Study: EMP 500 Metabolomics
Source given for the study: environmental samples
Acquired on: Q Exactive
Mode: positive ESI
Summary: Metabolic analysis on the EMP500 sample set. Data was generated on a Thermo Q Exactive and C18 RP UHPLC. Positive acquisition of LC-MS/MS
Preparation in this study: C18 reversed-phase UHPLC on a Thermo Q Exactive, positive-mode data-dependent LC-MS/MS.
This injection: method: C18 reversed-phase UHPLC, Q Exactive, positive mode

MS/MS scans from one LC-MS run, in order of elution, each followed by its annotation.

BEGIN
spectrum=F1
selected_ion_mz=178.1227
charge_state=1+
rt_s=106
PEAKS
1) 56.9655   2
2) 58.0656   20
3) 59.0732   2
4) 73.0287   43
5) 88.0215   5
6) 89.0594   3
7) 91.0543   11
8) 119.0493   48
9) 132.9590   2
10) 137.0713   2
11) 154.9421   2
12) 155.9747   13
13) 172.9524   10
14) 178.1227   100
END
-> Ion formula C11H16NO+; adduct and structure open.
Fragment ions: m/z 58.0656 C3H8N+; m/z 91.0543 C7H7+; m/z 119.0493 C8H7O+; m/z 178.1227 C11H16NO+ precursor
Structure candidates for C11H16NO [M]+, most likely first: trimethyl(phenacyl)azanium, C[N+](C)(C)CC(=O)c1ccccc1 (0.40); (2-formylphenyl)methyl-trimethylazanium, C[N+](C)(C)Cc1ccccc1C=O (0.14); (3-formylphenyl)methyl-trimethylazanium, C[N+](C)(C)Cc1cccc(C=O)c1 (0.10); (4-formylphenyl)methyl-trimethylazanium, C[N+](C)(C)Cc1ccc(C=O)cc1 (0.03); none of these (0.33)

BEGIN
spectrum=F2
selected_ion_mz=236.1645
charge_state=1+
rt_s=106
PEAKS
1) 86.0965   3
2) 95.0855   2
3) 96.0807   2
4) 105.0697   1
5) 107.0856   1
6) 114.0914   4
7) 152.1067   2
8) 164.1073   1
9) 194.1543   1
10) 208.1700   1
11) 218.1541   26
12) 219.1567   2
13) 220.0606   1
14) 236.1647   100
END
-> Ion formula C14H22NO2+; adduct and structure open.
Fragment ions: m/z 86.0965 C5H12N+; m/z 95.0855 C7H11+; m/z 96.0807 C6H10N+; m/z 105.0697 C8H9+; m/z 107.0856 C8H11+; m/z 114.0914 C6H12NO+; m/z 152.1067 C9H14NO+; m/z 164.1073 C10H14NO+; m/z 194.1543 C12H20NO+; m/z 208.1700 C13H22NO+; m/z 218.1541 C14H20NO+; m/z 236.1647 C14H22NO2+ precursor

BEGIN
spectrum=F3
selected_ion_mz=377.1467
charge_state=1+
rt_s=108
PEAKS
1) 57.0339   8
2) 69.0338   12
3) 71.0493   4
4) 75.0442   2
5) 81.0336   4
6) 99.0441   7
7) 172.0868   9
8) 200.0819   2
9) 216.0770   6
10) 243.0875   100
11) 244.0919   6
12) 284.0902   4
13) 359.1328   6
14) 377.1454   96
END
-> C17H20N4O6, seen as [M+H]+. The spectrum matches Riboflavin, O=c1nc(O)c2nc3cc(C)c(C)cc3n(CC(O)C(O)C(O)CO)c-2n1 (MSI level 2). (Organoheterocyclic compounds / Pteridines and derivatives).
Fragment ions: m/z 57.0339 C3H5O+; m/z 69.0338 C4H5O+; m/z 71.0493 C4H7O+; m/z 75.0442 C3H7O2+; m/z 81.0336 C5H5O+; m/z 99.0441 C5H7O2+; m/z 172.0868 C10H10N3+; m/z 200.0819 C11H10N3O+; m/z 216.0770 C11H10N3O2+; m/z 359.1328 C17H19N4O5+; m/z 377.1454 C17H21N4O6+ precursor

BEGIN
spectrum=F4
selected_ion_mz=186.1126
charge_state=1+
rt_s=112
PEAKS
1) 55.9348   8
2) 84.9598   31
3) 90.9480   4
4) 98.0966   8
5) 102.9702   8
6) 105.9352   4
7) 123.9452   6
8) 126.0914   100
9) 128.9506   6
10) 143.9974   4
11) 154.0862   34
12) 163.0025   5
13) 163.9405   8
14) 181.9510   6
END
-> C9H16NO3+; most likely C9H15NO3 as [M+H]+. No structure assigned.
Fragment ions: m/z 98.0966 C6H12N+; m/z 126.0914 C7H12NO+; m/z 154.0862 C8H12NO2+
Structure candidates for C9H15NO3 [M+H]+, most likely first: methyl 4-(2-oxopyrrolidin-1-yl)butanoate, COC(=O)CCCN1CCCC1=O (0.24); none of these (0.76)

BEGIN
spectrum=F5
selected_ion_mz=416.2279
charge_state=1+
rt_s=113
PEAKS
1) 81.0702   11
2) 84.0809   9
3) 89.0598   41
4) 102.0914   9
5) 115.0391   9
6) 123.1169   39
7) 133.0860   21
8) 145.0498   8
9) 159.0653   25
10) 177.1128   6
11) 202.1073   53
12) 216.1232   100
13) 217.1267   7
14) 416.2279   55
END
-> C20H34NO8+; most likely C20H33NO8 as [M+H]+. No structure assigned.
Fragment ions: m/z 81.0702 C6H9+; m/z 84.0809 C5H10N+; m/z 89.0598 C4H9O2+; m/z 102.0914 C5H12NO+; m/z 115.0391 C5H7O3+; m/z 123.1169 C9H15+; m/z 133.0860 C6H13O3+; m/z 145.0498 C6H9O4+; m/z 159.0653 C7H11O4+; m/z 177.1128 C8H17O4+; m/z 202.1073 C9H16NO4+; m/z 216.1232 C10H18NO4+; m/z 416.2279 C20H34NO8+ precursor

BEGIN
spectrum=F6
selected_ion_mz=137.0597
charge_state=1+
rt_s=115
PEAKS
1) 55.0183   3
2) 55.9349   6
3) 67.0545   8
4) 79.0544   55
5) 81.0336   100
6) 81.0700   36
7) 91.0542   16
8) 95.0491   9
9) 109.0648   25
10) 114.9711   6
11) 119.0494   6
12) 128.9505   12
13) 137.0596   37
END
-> Ion formula C8H9O2+; adduct and structure open.
Fragment ions: m/z 67.0545 C5H7+; m/z 79.0544 C6H7+; m/z 81.0336 C5H5O+; m/z 81.0700 C6H9+; m/z 91.0542 C7H7+; m/z 95.0491 C6H7O+; m/z 109.0648 C7H9O+; m/z 119.0494 C8H7O+; m/z 137.0596 C8H9O2+ precursor

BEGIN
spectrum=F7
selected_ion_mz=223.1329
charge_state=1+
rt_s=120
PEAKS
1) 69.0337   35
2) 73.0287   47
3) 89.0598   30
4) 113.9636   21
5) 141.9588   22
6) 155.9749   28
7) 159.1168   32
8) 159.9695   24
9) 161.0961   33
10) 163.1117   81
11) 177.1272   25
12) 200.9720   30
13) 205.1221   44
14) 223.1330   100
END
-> Ion formula C13H19O3+; adduct and structure open.
Fragment ions: m/z 69.0337 C4H5O+; m/z 73.0287 C3H5O2+; m/z 159.1168 C12H15+; m/z 161.0961 C11H13O+; m/z 163.1117 C11H15O+; m/z 177.1272 C12H17O+; m/z 205.1221 C13H17O2+; m/z 223.1330 C13H19O3+ precursor

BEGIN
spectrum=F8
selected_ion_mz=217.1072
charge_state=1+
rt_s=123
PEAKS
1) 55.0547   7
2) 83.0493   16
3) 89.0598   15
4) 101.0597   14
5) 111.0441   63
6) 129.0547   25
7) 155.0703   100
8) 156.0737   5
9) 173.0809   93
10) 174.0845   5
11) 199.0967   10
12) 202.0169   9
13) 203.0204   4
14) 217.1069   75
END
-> Ion formula C10H17O5+; adduct and structure open.
Fragment ions: m/z 55.0547 C4H7+; m/z 83.0493 C5H7O+; m/z 89.0598 C4H9O2+; m/z 101.0597 C5H9O2+; m/z 111.0441 C6H7O2+; m/z 129.0547 C6H9O3+; m/z 155.0703 C8H11O3+; m/z 173.0809 C8H13O4+; m/z 199.0967 C10H15O4+; m/z 217.1069 C10H17O5+ precursor

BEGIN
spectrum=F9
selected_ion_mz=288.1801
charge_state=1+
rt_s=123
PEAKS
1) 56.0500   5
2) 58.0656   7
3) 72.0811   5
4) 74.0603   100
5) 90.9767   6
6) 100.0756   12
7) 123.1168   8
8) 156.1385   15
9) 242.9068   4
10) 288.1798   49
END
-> C14H26NO5+; most likely C14H25NO5 as [M+H]+. No structure assigned.
Fragment ions: m/z 56.0500 C3H6N+; m/z 58.0656 C3H8N+; m/z 72.0811 C4H10N+; m/z 74.0603 C3H8NO+; m/z 100.0756 C5H10NO+; m/z 123.1168 C9H15+; m/z 156.1385 C9H18NO+; m/z 288.1798 C14H26NO5+ precursor
Structure candidates for C14H25NO5 [M+H]+, most likely first: COC(=O)CCC(=O)OC1CC(C)(C)N(O)C(C)(C)C1 (0.16); CC1(C)CC(OC(=O)CCCC(=O)O)CC(C)(C)N1O (in silico) (0.11); CC(CC(=O)O)C(=O)OC1CC(C)(C)N(O)C(C)(C)C1 (0.04); none of these (0.69)

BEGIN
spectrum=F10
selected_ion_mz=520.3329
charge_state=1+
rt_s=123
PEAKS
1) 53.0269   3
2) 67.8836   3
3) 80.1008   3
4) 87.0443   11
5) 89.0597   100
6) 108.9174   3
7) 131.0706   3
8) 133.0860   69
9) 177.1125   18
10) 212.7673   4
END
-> [M+NH4]+ of undecaethylene glycol (C22H46O12); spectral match. OCCOCCOCCOCCOCCOCCOCCOCCOCCOCCOCCO.
Fragment ions: m/z 87.0443 C4H7O2+; m/z 89.0597 C4H9O2+; m/z 131.0706 C6H11O3+; m/z 133.0860 C6H13O3+; m/z 177.1125 C8H17O4+

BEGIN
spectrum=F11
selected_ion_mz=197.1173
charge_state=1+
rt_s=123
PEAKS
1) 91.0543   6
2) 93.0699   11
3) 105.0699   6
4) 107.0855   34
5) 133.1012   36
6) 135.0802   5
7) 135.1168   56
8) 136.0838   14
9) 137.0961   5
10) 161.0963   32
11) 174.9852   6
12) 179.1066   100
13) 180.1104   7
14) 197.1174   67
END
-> Loliolide, C11H16O3, [M+H]+, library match (level 2). SMILES CC1(C)CC(O)CC2(C)OC(=O)C=C12. Class: Benzofurans.
Fragment ions: m/z 91.0543 C7H7+; m/z 93.0699 C7H9+; m/z 105.0699 C8H9+; m/z 107.0855 C8H11+; m/z 133.1012 C10H13+; m/z 135.0802 C9H11O+; m/z 135.1168 C10H15+; m/z 137.0961 C9H13O+; m/z 161.0963 C11H13O+; m/z 179.1066 C11H15O2+; m/z 197.1174 C11H17O3+ precursor

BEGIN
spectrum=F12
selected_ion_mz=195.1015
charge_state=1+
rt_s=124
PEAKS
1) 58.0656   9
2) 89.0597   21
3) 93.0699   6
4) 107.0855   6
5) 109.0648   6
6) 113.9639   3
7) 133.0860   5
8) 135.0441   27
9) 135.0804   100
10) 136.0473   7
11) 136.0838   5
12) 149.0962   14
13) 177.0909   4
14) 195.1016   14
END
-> Ion formula C11H15O3+; adduct and structure open.
Fragment ions: m/z 93.0699 C7H9+; m/z 107.0855 C8H11+; m/z 109.0648 C7H9O+; m/z 135.0441 C8H7O2+; m/z 135.0804 C9H11O+; m/z 149.0962 C10H13O+; m/z 195.1016 C11H15O3+ precursor

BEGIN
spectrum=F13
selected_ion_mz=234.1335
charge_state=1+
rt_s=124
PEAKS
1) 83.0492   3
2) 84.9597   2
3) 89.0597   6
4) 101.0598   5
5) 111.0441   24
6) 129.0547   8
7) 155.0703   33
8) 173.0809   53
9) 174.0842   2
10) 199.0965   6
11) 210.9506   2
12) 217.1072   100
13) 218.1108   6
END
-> Ion formula C10H20NO5+; adduct and structure open.
Fragment ions: m/z 89.0597 C4H9O2+; m/z 101.0598 C5H9O2+; m/z 111.0441 C6H7O2+; m/z 129.0547 C6H9O3+; m/z 155.0703 C8H11O3+; m/z 173.0809 C8H13O4+; m/z 199.0965 C10H15O4+; m/z 217.1072 C10H17O5+

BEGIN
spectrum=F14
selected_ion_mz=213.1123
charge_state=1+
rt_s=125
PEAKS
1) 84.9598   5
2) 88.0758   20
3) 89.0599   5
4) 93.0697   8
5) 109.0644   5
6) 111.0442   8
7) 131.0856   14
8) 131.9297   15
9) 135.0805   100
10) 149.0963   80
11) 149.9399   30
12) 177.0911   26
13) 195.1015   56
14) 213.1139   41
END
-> C11H17O4+; most likely C11H16O4 as [M+H]+. No structure assigned.
Fragment ions: m/z 89.0599 C4H9O2+; m/z 93.0697 C7H9+; m/z 109.0644 C7H9O+; m/z 111.0442 C6H7O2+; m/z 131.0856 C10H11+; m/z 135.0805 C9H11O+; m/z 149.0963 C10H13O+; m/z 177.0911 C11H13O2+; m/z 195.1015 C11H15O3+; m/z 213.1139 C11H17O4+ precursor

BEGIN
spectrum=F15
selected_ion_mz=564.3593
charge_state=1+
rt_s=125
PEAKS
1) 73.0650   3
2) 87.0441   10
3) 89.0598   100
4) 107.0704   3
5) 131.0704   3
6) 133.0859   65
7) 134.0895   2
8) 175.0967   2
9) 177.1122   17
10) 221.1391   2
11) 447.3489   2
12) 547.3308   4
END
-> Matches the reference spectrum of dodecaethylene glycol. Formula C24H50O13, ion [M+NH4]+, structure OCCOCCOCCOCCOCCOCCOCCOCCOCCOCCOCCOCCO.
Fragment ions: m/z 73.0650 C4H9O+; m/z 87.0441 C4H7O2+; m/z 89.0598 C4H9O2+; m/z 131.0704 C6H11O3+; m/z 133.0859 C6H13O3+; m/z 175.0967 C8H15O4+; m/z 177.1122 C8H17O4+; m/z 221.1391 C10H21O5+; m/z 547.3308 C24H51O13+

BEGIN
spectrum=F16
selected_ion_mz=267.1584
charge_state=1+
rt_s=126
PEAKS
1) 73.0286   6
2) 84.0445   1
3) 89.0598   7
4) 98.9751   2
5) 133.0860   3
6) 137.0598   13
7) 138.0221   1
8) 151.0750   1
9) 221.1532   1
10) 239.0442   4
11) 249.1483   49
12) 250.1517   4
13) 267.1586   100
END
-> Ion formula C15H23O4+; adduct and structure open.
Fragment ions: m/z 73.0286 C3H5O2+; m/z 137.0598 C8H9O2+; m/z 249.1483 C15H21O3+; m/z 267.1586 C15H23O4+ precursor

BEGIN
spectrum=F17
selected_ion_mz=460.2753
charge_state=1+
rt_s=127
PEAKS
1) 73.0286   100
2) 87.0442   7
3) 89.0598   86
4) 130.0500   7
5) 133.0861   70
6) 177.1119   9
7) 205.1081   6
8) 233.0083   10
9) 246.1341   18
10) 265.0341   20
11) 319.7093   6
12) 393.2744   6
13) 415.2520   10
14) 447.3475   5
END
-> C19H42NO11+; most likely C19H38O11 as [M+NH4]+. No structure assigned.
Fragment ions: m/z 73.0286 C3H5O2+; m/z 87.0442 C4H7O2+; m/z 89.0598 C4H9O2+; m/z 133.0861 C6H13O3+; m/z 177.1119 C8H17O4+; m/z 205.1081 C9H17O5+; m/z 246.1341 C11H20NO5+; m/z 415.2520 C18H39O10+
Structure candidates for C19H38O11 [M+NH4]+, most likely first: O=COCCOCCOCCOCCOCCOCCOCCOCCOCCO (in silico) (0.21); none of these (0.79)

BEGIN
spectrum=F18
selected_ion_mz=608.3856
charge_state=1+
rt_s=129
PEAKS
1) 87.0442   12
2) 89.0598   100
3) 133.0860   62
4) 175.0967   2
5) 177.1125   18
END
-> C26H54O14, seen as [M+NH4]+; assigned to HO-PEG13-OH, OCCOCCOCCOCCOCCOCCOCCOCCOCCOCCOCCOCCOCCO. Likely class: Organooxygen compounds.
Fragment ions: m/z 87.0442 C4H7O2+; m/z 89.0598 C4H9O2+; m/z 133.0860 C6H13O3+; m/z 177.1125 C8H17O4+
Structure candidates for C26H54O14 [M+NH4]+, most likely first: HO-PEG13-OH, OCCOCCOCCOCCOCCOCCOCCOCCOCCOCCOCCOCCOCCO (0.97); none of these (0.03)

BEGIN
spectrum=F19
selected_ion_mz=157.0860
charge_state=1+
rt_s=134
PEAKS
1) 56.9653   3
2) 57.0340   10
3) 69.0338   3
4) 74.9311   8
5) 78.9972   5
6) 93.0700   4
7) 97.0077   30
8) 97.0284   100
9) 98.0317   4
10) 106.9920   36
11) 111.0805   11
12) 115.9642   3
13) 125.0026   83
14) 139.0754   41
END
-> Ion formula C8H13O3+; adduct and structure open.
Fragment ions: m/z 57.0340 C3H5O+; m/z 97.0284 C5H5O2+; m/z 111.0805 C7H11O+; m/z 139.0754 C8H11O2+
Structure candidates for C8H12O3 [M+H]+, most likely first: 4-methyl-2-propoxy-2H-furan-5-one, CCCOC1C=C(C)C(=O)O1 (0.06); 2-propan-2-yloxy-2H-pyran-5-one, CC(C)OC1C=CC(=O)CO1 (0.05); CC1=CC(=O)OC1CC(C)O (in silico) (0.04); none of these (0.85)

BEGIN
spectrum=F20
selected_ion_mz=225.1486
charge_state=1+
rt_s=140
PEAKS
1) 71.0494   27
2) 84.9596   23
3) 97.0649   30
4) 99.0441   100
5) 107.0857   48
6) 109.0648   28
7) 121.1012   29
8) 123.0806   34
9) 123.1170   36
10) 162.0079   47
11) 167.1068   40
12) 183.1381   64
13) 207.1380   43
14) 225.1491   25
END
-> Ion formula C13H21O3+; adduct and structure open.
Fragment ions: m/z 71.0494 C4H7O+; m/z 97.0649 C6H9O+; m/z 99.0441 C5H7O2+; m/z 107.0857 C8H11+; m/z 109.0648 C7H9O+; m/z 121.1012 C9H13+; m/z 123.0806 C8H11O+; m/z 123.1170 C9H15+; m/z 167.1068 C10H15O2+; m/z 183.1381 C11H19O2+; m/z 207.1380 C13H19O2+; m/z 225.1491 C13H21O3+ precursor
